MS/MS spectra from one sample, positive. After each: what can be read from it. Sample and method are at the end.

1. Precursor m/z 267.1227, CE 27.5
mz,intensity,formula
57.0344,18,C3H5O+
67.0550,17,C5H7+
69.0343,34,C4H5O+ loss of C10H14O4
79.0549,16,C6H7+ loss of C8H12O5
81.0342,23,C5H5O+ loss of C9H14O4
81.0706,64,C6H9+ loss of C8H10O5
85.0290,24,C4H5O2+ loss of C10H14O3
91.0547,25,C7H7+ loss of C7H12O5
93.0704,38,C7H9+ loss of C7H10O5
95.0860,40,C7H11+ loss of C7H8O5
97.0288,16,C5H5O2+ loss of C9H14O3
105.0703,33,C8H9+ loss of C6H10O5
123.0806,100,C8H11O+ loss of C6H8O4
267.1225,40,precursor
Assignment: Composition C14H19O5+; not identified further. Confidence 0.99.

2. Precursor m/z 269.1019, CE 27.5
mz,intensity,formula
79.0549,23,C6H7+ loss of C7H10O6
81.0705,21,C6H9+ loss of C7H8O6
91.0547,31,C7H7+ loss of C6H10O6
109.0651,20,C7H9O+ loss of C6H8O5
117.0701,14,C9H9+ loss of C4H8O6
137.0596,23,C8H9O2+ loss of C5H8O4
163.0753,32,C10H11O2+ loss of C3H6O4
177.0545,14,C10H9O3+ loss of C3H8O3
191.0702,72,C11H11O3+ loss of C2H6O3
209.0807,15,C11H13O4+ loss of C2H4O2
219.0652,54,C12H11O4+ loss of CH6O2
237.0757,19,C12H13O5+ loss of CH4O
251.0914,100,C13H15O5+ loss of H2O
255.0863,50,C12H15O6+ loss of CH2
Assignment: Likely formula C13H16O6 ([M+H]+, ion C13H17O6+). Confidence 0.95.

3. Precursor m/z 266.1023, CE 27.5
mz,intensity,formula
86.0606,3,
87.0446,3,
89.0391,6,C7H5+ loss of C6H11NO5
104.0710,9,C4H10NO2+ loss of C9H6O3
107.0496,2,
117.0338,9,C8H5O+ loss of C5H11NO4
135.0441,19,C8H7O2+ loss of C5H9NO3
145.0284,14,C9H5O2+ loss of C4H11NO3
163.0389,100,C9H7O3+ loss of C4H9NO2
Assignment: Composition C13H16NO5+; not identified further. Confidence 1.00.

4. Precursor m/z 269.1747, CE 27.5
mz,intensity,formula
55.0551,23,C4H7+
57.0343,28,C3H5O+
67.0550,75,C5H7+
69.0706,33,C5H9+
79.0549,42,C6H7+ loss of C9H18O4
81.0705,100,C6H9+ loss of C9H16O4
83.0861,21,C6H11+ loss of C9H14O4
91.0547,28,C7H7+ loss of C8H18O4
93.0704,61,C7H9+ loss of C8H16O4
95.0860,29,C7H11+ loss of C8H14O4
107.0858,34,C8H11+ loss of C7H14O4
149.1325,36,C11H17+ loss of C4H8O4
159.1169,22,C12H15+ loss of C3H10O4
199.1117,27,C14H15O+ loss of CH10O3
Assignment: Composition C15H25O4+; not identified further. Confidence 1.00.

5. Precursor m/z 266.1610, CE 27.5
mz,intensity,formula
71.0499,2,
81.0705,4,
119.0356,2,
136.0618,100,C5H6N5+ loss of C7H14O2
234.1348,19,C11H16N5O+ loss of CH4O
266.1609,48,precursor
Assignment: Likely formula C12H19N5O2 ([M+H]+, ion C12H20N5O2+). Likely class: Imidazopyrimidines. Confidence 0.99.

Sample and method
Species named by the depositors: Leonurus japonicus
MS platform: Q Exactive
Data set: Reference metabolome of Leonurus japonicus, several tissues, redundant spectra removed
